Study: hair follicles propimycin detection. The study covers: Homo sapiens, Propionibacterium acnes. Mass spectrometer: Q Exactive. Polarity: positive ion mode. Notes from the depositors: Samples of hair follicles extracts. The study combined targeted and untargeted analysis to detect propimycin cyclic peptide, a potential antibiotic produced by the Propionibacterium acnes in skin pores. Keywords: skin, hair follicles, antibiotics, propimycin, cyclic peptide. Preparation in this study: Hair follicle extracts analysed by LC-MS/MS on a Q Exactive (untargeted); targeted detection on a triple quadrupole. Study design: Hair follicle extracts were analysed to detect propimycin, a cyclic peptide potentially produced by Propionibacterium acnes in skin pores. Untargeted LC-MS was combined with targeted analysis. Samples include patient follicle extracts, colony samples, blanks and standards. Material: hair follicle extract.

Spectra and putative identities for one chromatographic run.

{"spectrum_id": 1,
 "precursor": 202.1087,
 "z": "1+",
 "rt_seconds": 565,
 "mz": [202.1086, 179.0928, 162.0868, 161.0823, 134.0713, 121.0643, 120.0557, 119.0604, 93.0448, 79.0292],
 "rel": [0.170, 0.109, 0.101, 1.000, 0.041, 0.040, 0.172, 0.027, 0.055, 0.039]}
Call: Composition C10H12N5+; not identified further.
Peak formulas, by exact mass: 93.0448 C5H5N2+ | 120.0557 C6H6N3+ (loss of C4H6N2) | 134.0713 C7H8N3+ (loss of C3H4N2) | 161.0823 C8H9N4+ (loss of C2H3N) | 202.1086 C10H12N5+ (precursor)

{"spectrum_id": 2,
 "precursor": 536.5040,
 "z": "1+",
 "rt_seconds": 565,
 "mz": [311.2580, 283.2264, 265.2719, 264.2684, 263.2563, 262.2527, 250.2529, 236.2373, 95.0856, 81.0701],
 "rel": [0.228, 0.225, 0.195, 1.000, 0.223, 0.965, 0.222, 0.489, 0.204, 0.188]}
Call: Lipid: Cer 34:2;O2 (C34H65NO3, [M+H]+).
Peak formulas, by exact mass: 81.0701 C6H9+ | 95.0856 C7H11+ | 236.2373 C16H30N+ | 250.2529 C17H32N+ | 262.2527 C18H32N+ | 264.2684 C18H34N+ | 283.2264 C17H31O3+ | 311.2580 C19H35O3+

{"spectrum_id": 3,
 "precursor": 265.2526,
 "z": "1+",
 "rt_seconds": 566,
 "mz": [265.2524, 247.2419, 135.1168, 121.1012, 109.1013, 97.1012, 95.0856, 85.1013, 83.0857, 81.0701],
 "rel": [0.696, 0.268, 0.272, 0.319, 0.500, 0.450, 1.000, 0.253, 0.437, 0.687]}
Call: Composition C18H33O+; not identified further.
Peak formulas, by exact mass: 81.0701 C6H9+ | 83.0857 C6H11+ | 85.1013 C6H13+ | 95.0856 C7H11+ | 97.1012 C7H13+ | 109.1013 C8H13+ | 247.2419 C18H31+ (loss of H2O) | 265.2524 C18H33O+ (precursor)

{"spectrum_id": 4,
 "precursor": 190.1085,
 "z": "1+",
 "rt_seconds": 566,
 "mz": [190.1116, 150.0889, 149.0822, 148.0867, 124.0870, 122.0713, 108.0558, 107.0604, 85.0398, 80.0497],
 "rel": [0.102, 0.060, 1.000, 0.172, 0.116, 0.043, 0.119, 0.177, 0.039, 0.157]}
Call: Composition C9H12N5+; not identified further.
Peak formulas, by exact mass: 80.0497 C5H6N+ | 107.0604 C6H7N2+ (loss of C3H5N3) | 108.0558 C5H6N3+ (loss of C4H6N2) | 122.0713 C6H8N3+ (loss of C3H4N2) | 124.0870 C6H10N3+ (loss of C3H2N2) | 148.0867 C8H10N3+ (loss of CH2N2) | 149.0822 C7H9N4+ (loss of C2H3N)

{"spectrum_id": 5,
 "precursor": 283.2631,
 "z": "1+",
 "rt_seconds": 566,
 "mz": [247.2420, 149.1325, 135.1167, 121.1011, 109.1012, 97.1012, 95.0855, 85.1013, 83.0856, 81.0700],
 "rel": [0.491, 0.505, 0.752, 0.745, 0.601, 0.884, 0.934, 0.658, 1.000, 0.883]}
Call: Tentative: FA 18:1 (C18H34O2, [M+H]+). The chain is known only by its carbons and double bonds. Belongs to fatty acid.
Peak formulas, by exact mass: 81.0700 C6H9+ | 83.0856 C6H11+ | 85.1013 C6H13+ | 95.0855 C7H11+ | 97.1012 C7H13+ | 109.1012 C8H13+ | 247.2420 C18H31+ (loss of 2 H2O)

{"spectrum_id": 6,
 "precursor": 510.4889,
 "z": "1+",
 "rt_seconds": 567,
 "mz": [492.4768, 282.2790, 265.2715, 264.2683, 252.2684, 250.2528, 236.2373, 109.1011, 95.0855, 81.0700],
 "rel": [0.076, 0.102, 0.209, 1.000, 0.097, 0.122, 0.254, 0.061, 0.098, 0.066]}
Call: Level 3: Cer 18:1;O2/14:0 | C32H63NO3 | [M+H]+.
Peak formulas, by exact mass: 81.0700 C6H9+ | 95.0855 C7H11+ | 109.1011 C8H13+ | 236.2373 C16H30N+ | 250.2528 C17H32N+ | 252.2684 C17H34N+ | 264.2683 C18H34N+ | 282.2790 C18H36NO+ | 492.4768 C32H62NO2+ (loss of H2O)

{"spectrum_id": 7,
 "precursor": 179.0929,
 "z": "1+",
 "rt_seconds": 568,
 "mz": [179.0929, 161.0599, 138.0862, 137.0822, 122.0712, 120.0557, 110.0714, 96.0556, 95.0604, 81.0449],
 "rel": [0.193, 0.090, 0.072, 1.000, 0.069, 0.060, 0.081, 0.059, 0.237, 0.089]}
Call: Composition C8H11N4O+; not identified further.
Peak formulas, by exact mass: 81.0449 C4H5N2+ (loss of C4H6N2O) | 95.0604 C5H7N2+ (loss of C3H4N2O) | 96.0556 C4H6N3+ (loss of C4H5NO) | 110.0714 C5H8N3+ (loss of C3H3NO) | 120.0557 C6H6N3+ (loss of C2H5NO) | 122.0712 C6H8N3+ (loss of C2H3NO) | 137.0822 C6H9N4+ (loss of C2H2O) | 179.0929 C8H11N4O+ (precursor)

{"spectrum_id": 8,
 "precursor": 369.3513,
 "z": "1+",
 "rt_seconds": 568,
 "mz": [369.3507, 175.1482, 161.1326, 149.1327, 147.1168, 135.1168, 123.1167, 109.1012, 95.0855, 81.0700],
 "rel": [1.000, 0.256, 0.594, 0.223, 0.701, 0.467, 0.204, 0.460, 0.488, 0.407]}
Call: Composition C27H45+; not identified further. Class: Steroids and steroid derivatives.
Peak formulas, by exact mass: 81.0700 C6H9+ | 95.0855 C7H11+ | 109.1012 C8H13+ | 147.1168 C11H15+ | 161.1326 C12H17+ | 175.1482 C13H19+ | 369.3507 C27H45+ (precursor)

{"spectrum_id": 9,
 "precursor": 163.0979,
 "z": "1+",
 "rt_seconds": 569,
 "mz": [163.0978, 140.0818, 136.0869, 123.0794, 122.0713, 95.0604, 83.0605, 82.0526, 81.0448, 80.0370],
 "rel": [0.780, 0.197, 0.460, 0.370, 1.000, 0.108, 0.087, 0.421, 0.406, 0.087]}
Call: Composition C8H11N4+; not identified further.
Peak formulas, by exact mass: 81.0448 C4H5N2+ (loss of C4H6N2) | 83.0605 C4H7N2+ (loss of C4H4N2) | 95.0604 C5H7N2+ (loss of C3H4N2) | 122.0713 C6H8N3+ (loss of C2H3N) | 123.0794 C6H9N3+• | 136.0869 C7H10N3+ (loss of HCN) | 163.0978 C8H11N4+ (precursor)

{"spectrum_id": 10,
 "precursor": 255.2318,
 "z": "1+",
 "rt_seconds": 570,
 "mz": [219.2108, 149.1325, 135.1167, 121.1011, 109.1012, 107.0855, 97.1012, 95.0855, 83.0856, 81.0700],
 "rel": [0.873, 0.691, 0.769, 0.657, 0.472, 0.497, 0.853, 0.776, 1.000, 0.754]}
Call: Composition C16H31O2+; not identified further. Class: Fatty Acyls.
Peak formulas, by exact mass: 81.0700 C6H9+ | 83.0856 C6H11+ | 95.0855 C7H11+ | 97.1012 C7H13+ | 107.0855 C8H11+ | 109.1012 C8H13+ | 219.2108 C16H27+ (loss of 2 H2O)

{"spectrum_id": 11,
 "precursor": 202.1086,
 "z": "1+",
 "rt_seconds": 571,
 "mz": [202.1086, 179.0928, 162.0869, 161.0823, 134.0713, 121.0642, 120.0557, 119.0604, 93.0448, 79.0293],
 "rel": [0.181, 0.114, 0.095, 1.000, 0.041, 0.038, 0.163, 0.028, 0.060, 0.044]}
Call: Composition C10H12N5+; not identified further.
Peak formulas, by exact mass: 79.0293 C4H3N2+ | 93.0448 C5H5N2+ | 120.0557 C6H6N3+ (loss of C4H6N2) | 134.0713 C7H8N3+ (loss of C3H4N2) | 161.0823 C8H9N4+ (loss of C2H3N) | 202.1086 C10H12N5+ (precursor)

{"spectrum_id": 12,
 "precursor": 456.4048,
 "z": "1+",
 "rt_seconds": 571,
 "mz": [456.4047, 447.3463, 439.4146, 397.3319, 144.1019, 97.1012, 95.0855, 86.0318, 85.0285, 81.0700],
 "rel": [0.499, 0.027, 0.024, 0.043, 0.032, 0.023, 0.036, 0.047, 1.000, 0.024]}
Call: CAR 20:0, C27H53NO4, [M+H]+; acylcarnitine by its class-specific fragments. The spectrum gives chain length, not branching or attachment site.
Peak formulas, by exact mass: 85.0285 C4H5O2+ | 397.3319 C24H45O4+ (loss of C3H9N) | 456.4047 C27H54NO4+ (precursor)

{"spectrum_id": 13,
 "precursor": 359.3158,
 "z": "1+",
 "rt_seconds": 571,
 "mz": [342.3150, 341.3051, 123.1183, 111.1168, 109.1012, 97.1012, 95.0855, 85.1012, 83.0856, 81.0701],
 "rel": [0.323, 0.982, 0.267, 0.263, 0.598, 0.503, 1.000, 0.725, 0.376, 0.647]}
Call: Tentative: MG 18:0 (C21H42O4, [M+H]+). (monoacylglycerol).
Peak formulas, by exact mass: 81.0701 C6H9+ | 83.0856 C6H11+ | 85.1012 C6H13+ | 95.0855 C7H11+ | 97.1012 C7H13+ | 109.1012 C8H13+ | 111.1168 C8H15+ | 341.3051 C21H41O3+ (loss of H2O)

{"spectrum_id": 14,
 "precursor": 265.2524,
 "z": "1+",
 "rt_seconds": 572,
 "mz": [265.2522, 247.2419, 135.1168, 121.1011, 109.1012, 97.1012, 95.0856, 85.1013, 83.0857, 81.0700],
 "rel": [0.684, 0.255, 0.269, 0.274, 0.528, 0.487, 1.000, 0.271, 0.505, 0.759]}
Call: Composition C18H33O+; not identified further.
Peak formulas, by exact mass: 81.0700 C6H9+ | 83.0857 C6H11+ | 85.1013 C6H13+ | 95.0856 C7H11+ | 97.1012 C7H13+ | 109.1012 C8H13+ | 247.2419 C18H31+ (loss of H2O) | 265.2522 C18H33O+ (precursor)

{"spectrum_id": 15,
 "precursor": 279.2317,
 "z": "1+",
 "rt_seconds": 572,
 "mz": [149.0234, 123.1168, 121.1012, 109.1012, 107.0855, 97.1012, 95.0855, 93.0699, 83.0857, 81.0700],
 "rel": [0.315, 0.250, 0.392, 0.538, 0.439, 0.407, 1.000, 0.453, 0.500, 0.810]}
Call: Composition C18H31O2+; not identified further. Class: Fatty Acyls. Possibly formed in the source.
Peak formulas, by exact mass: 81.0700 C6H9+ | 83.0857 C6H11+ | 93.0699 C7H9+ | 95.0855 C7H11+ | 97.1012 C7H13+ | 107.0855 C8H11+ | 109.1012 C8H13+

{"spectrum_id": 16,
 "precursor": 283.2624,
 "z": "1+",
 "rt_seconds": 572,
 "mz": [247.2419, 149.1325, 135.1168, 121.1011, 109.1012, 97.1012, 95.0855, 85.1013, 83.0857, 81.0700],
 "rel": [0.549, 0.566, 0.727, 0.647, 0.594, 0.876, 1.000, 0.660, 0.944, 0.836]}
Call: [M+H]+ of C18H34O2. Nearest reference: FA 18:1; the fit is partial. Belongs to fatty acid.
Peak formulas, by exact mass: 95.0855 C7H11+ | 97.1012 C7H13+ | 109.1012 C8H13+ | 247.2419 C18H31+ (loss of 2 H2O)

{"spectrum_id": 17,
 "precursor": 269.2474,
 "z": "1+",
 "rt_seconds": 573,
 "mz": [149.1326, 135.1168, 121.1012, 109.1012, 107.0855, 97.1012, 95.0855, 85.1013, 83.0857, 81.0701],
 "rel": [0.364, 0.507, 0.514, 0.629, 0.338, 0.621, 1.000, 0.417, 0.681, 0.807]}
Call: Composition C17H33O2+; not identified further. Possibly formed in the source.
Peak formulas, by exact mass: 81.0701 C6H9+ | 83.0857 C6H11+ | 85.1013 C6H13+ | 95.0855 C7H11+ | 97.1012 C7H13+ | 107.0855 C8H11+ | 109.1012 C8H13+

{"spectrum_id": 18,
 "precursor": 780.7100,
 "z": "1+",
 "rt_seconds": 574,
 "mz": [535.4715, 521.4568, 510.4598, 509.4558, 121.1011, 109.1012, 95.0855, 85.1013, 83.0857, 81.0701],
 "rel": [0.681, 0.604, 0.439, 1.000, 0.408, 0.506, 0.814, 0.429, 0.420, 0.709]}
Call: [M+NH4]+ of TG 45:1, C48H90O6 (rule-based lipid annotation).
Peak formulas, by exact mass: 81.0701 C6H9+ | 83.0857 C6H11+ | 85.1013 C6H13+ | 95.0855 C7H11+ | 109.1012 C8H13+ | 509.4558 C32H61O4+ | 521.4568 C33H61O4+ | 535.4715 C34H63O4+

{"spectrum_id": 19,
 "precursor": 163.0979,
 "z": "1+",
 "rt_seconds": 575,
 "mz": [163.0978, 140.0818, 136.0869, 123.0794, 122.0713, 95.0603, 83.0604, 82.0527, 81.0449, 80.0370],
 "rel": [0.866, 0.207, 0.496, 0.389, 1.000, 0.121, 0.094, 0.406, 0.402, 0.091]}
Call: Composition C8H11N4+; not identified further.
Peak formulas, by exact mass: 81.0449 C4H5N2+ (loss of C4H6N2) | 83.0604 C4H7N2+ (loss of C4H4N2) | 95.0603 C5H7N2+ (loss of C3H4N2) | 122.0713 C6H8N3+ (loss of C2H3N) | 123.0794 C6H9N3+• | 136.0869 C7H10N3+ (loss of HCN) | 163.0978 C8H11N4+ (precursor)

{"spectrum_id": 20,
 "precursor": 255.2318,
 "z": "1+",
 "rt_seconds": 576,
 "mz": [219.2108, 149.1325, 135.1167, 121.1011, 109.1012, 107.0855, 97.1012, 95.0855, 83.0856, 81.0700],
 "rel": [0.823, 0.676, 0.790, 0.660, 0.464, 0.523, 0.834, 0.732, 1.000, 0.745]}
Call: Composition C16H31O2+; not identified further. Class: Fatty Acyls.
Peak formulas, by exact mass: 81.0700 C6H9+ | 83.0856 C6H11+ | 95.0855 C7H11+ | 97.1012 C7H13+ | 107.0855 C8H11+ | 109.1012 C8H13+ | 219.2108 C16H27+ (loss of 2 H2O)

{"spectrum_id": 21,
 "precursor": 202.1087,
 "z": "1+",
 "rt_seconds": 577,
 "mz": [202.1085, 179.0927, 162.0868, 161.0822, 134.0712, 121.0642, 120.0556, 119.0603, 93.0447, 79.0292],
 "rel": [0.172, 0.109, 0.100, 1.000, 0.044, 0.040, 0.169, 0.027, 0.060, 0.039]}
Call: Composition C10H12N5+; not identified further.
Peak formulas, by exact mass: 93.0447 C5H5N2+ | 120.0556 C6H6N3+ (loss of C4H6N2) | 134.0712 C7H8N3+ (loss of C3H4N2) | 161.0822 C8H9N4+ (loss of C2H3N) | 202.1085 C10H12N5+ (precursor)

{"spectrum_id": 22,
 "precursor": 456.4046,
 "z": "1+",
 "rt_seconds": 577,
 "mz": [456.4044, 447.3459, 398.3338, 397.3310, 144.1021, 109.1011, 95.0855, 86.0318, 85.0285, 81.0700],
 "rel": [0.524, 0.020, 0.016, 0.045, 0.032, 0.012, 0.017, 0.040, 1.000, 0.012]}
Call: Level 3: CAR 20:0 | C27H53NO4 | [M+H]+.
Peak formulas, by exact mass: 85.0285 C4H5O2+ | 397.3310 C24H45O4+ (loss of C3H9N) | 456.4044 C27H54NO4+ (precursor)

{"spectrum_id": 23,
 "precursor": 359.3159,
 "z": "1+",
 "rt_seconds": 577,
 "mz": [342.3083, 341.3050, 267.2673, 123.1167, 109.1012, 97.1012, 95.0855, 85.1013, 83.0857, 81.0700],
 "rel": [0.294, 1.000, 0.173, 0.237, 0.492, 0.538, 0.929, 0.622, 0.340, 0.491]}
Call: [M+H]+ of C21H42O4. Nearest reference: MG 18:0; the fit is partial. Branching and the place of the chain on the backbone are not determined. Compound class: monoacylglycerol.
Peak formulas, by exact mass: 81.0700 C6H9+ | 83.0857 C6H11+ | 85.1013 C6H13+ | 95.0855 C7H11+ | 97.1012 C7H13+ | 109.1012 C8H13+ | 267.2673 C18H35O+ (loss of C3H8O3) | 341.3050 C21H41O3+ (loss of H2O)

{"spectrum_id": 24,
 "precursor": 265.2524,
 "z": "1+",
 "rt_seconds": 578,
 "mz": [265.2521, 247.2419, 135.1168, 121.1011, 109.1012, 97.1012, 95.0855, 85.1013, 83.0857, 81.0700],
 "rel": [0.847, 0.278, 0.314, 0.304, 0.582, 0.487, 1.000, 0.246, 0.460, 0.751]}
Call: Composition C18H33O+; not identified further.
Peak formulas, by exact mass: 81.0700 C6H9+ | 83.0857 C6H11+ | 85.1013 C6H13+ | 95.0855 C7H11+ | 97.1012 C7H13+ | 109.1012 C8H13+ | 247.2419 C18H31+ (loss of H2O) | 265.2521 C18H33O+ (precursor)

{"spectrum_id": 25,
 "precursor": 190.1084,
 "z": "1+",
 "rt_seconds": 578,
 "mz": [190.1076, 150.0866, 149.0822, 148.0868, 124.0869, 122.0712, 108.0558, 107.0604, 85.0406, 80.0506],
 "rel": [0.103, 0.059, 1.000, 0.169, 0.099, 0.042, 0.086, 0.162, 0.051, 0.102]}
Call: Composition C9H12N5+; not identified further.
Peak formulas, by exact mass: 107.0604 C6H7N2+ (loss of C3H5N3) | 108.0558 C5H6N3+ (loss of C4H6N2) | 122.0712 C6H8N3+ (loss of C3H4N2) | 124.0869 C6H10N3+ (loss of C3H2N2) | 148.0868 C8H10N3+ (loss of CH2N2) | 149.0822 C7H9N4+ (loss of C2H3N) | 190.1076 C9H12N5+ (precursor)

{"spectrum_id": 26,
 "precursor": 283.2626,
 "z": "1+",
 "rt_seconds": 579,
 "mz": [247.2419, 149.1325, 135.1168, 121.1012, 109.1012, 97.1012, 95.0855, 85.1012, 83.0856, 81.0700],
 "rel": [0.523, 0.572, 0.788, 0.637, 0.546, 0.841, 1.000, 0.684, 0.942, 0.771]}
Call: Composition C18H35O2+; not identified further. Possibly formed in the source.
Peak formulas, by exact mass: 81.0700 C6H9+ | 83.0856 C6H11+ | 85.1012 C6H13+ | 95.0855 C7H11+ | 97.1012 C7H13+ | 109.1012 C8H13+ | 247.2419 C18H31+ (loss of 2 H2O)

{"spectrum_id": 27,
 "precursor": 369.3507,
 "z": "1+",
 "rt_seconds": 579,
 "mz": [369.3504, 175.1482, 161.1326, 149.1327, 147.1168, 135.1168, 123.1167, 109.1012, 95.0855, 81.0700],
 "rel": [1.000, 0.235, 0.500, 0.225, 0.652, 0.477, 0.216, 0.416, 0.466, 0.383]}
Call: Composition C27H45+; not identified further. Class: Steroids and steroid derivatives.
Peak formulas, by exact mass: 81.0700 C6H9+ | 95.0855 C7H11+ | 109.1012 C8H13+ | 147.1168 C11H15+ | 161.1326 C12H17+ | 175.1482 C13H19+ | 369.3504 C27H45+ (precursor)

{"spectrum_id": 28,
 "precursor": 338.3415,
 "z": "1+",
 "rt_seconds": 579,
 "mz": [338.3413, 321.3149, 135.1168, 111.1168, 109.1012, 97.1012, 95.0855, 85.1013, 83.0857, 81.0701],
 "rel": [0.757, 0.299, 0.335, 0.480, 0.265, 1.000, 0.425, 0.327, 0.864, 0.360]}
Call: Lipid FA 22:1 amide (C22H43NO, [M+H]+), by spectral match. Double-bond position and branching are not determined. Class: fatty acid amide.
Peak formulas, by exact mass: 81.0701 C6H9+ | 83.0857 C6H11+ | 85.1013 C6H13+ | 95.0855 C7H11+ | 97.1012 C7H13+ | 109.1012 C8H13+ | 111.1168 C8H15+ | 321.3149 C22H41O+ (loss of NH3) | 338.3413 C22H44NO+ (precursor)

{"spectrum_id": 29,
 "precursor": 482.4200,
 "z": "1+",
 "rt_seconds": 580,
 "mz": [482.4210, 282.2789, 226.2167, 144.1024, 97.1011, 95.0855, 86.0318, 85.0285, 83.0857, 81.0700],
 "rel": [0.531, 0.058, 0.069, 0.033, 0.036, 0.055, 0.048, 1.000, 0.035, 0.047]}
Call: Composition C29H56NO4+; not identified further. Class: Fatty Acyls.
Peak formulas, by exact mass: 81.0700 C6H9+ | 85.0285 C4H5O2+ | 95.0855 C7H11+ | 226.2167 C14H28NO+ | 282.2789 C18H36NO+ | 482.4210 C29H56NO4+ (precursor)

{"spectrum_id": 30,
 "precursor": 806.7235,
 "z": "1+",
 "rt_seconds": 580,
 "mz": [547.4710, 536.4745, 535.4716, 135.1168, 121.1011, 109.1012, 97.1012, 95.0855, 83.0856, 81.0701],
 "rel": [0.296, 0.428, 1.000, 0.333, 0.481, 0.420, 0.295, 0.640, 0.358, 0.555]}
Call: triacylglycerol; TG 47:2; C50H92O6; [M+NH4]+. Sum composition; the individual chains are not resolved.
Peak formulas, by exact mass: 81.0701 C6H9+ | 83.0856 C6H11+ | 95.0855 C7H11+ | 97.1012 C7H13+ | 109.1012 C8H13+ | 535.4716 C34H63O4+ | 547.4710 C35H63O4+

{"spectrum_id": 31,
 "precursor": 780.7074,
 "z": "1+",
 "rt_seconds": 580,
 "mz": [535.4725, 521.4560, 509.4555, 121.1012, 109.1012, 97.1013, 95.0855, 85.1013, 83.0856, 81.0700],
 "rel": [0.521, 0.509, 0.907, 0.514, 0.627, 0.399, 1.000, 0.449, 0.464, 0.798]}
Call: Lipid: TG 45:1 (C48H90O6, [M+NH4]+). Only the total of carbons and double bonds is known.
Peak formulas, by exact mass: 81.0700 C6H9+ | 83.0856 C6H11+ | 85.1013 C6H13+ | 95.0855 C7H11+ | 97.1013 C7H13+ | 109.1012 C8H13+ | 509.4555 C32H61O4+ | 521.4560 C33H61O4+ | 535.4725 C34H63O4+

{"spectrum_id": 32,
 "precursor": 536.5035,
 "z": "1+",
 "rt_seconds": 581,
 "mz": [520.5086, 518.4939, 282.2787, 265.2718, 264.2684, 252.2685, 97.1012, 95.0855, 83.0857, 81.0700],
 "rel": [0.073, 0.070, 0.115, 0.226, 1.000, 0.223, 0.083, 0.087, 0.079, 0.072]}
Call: Lipid: Cer 18:1;O2/16:1 (C34H65NO3, [M+H]+).
Peak formulas, by exact mass: 81.0700 C6H9+ | 83.0857 C6H11+ | 95.0855 C7H11+ | 97.1012 C7H13+ | 252.2685 C17H34N+ | 264.2684 C18H34N+ | 282.2787 C18H36NO+ | 518.4939 C34H64NO2+ (loss of H2O)

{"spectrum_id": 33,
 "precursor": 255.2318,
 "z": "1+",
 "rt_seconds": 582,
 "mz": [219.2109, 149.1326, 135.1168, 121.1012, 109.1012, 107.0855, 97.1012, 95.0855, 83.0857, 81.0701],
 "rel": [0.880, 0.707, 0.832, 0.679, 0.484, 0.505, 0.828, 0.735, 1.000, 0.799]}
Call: Composition C16H31O2+; not identified further. Class: Fatty Acyls. Possibly formed in the source.
Peak formulas, by exact mass: 81.0701 C6H9+ | 83.0857 C6H11+ | 95.0855 C7H11+ | 97.1012 C7H13+ | 107.0855 C8H11+ | 109.1012 C8H13+ | 219.2109 C16H27+ (loss of 2 H2O)

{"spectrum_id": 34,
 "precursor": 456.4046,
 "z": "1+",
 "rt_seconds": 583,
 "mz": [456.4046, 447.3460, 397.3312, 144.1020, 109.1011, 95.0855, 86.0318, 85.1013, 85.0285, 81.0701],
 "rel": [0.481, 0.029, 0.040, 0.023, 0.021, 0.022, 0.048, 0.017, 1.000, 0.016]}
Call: Lipid: CAR 20:0 (C27H53NO4, [M+H]+).
Peak formulas, by exact mass: 85.0285 C4H5O2+ | 456.4046 C27H54NO4+ (precursor)

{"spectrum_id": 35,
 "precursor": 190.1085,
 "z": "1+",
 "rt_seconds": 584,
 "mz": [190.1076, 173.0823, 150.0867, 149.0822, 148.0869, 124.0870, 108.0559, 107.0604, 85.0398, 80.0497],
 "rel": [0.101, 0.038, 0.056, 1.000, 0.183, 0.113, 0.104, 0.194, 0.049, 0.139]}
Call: Composition C9H12N5+; not identified further.
Peak formulas, by exact mass: 80.0497 C5H6N+ | 107.0604 C6H7N2+ (loss of C3H5N3) | 108.0559 C5H6N3+ (loss of C4H6N2) | 124.0870 C6H10N3+ (loss of C3H2N2) | 148.0869 C8H10N3+ (loss of CH2N2) | 149.0822 C7H9N4+ (loss of C2H3N) | 190.1076 C9H12N5+ (precursor)

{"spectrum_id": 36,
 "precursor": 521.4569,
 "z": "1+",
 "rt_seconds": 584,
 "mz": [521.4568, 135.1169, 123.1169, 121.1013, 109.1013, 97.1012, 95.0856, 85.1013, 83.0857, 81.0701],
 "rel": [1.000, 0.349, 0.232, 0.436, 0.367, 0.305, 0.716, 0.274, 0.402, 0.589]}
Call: Composition C33H61O4+; not identified further. Class: Glycerolipids. Co-elutes with 31, which gives this ion as a fragment: possibly formed in the source.
Peak formulas, by exact mass: 81.0701 C6H9+ | 83.0857 C6H11+ | 85.1013 C6H13+ | 95.0856 C7H11+ | 97.1012 C7H13+ | 109.1013 C8H13+ | 521.4568 C33H61O4+ (precursor)

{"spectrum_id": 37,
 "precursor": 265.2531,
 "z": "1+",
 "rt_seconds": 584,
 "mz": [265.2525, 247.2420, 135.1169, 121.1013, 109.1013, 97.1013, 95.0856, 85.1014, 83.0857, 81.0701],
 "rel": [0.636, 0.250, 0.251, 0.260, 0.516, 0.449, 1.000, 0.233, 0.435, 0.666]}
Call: Composition C18H33O+; not identified further.
Peak formulas, by exact mass: 81.0701 C6H9+ | 83.0857 C6H11+ | 85.1014 C6H13+ | 95.0856 C7H11+ | 97.1013 C7H13+ | 109.1013 C8H13+ | 247.2420 C18H31+ (loss of H2O) | 265.2525 C18H33O+ (precursor)

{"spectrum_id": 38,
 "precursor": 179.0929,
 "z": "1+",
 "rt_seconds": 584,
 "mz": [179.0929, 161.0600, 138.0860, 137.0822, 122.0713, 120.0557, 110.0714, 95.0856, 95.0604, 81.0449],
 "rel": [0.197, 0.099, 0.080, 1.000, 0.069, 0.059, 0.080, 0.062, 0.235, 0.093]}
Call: Composition C8H11N4O+; not identified further.
Peak formulas, by exact mass: 81.0449 C4H5N2+ (loss of C4H6N2O) | 95.0604 C5H7N2+ (loss of C3H4N2O) | 110.0714 C5H8N3+ (loss of C3H3NO) | 120.0557 C6H6N3+ (loss of C2H5NO) | 122.0713 C6H8N3+ (loss of C2H3NO) | 137.0822 C6H9N4+ (loss of C2H2O) | 179.0929 C8H11N4O+ (precursor)
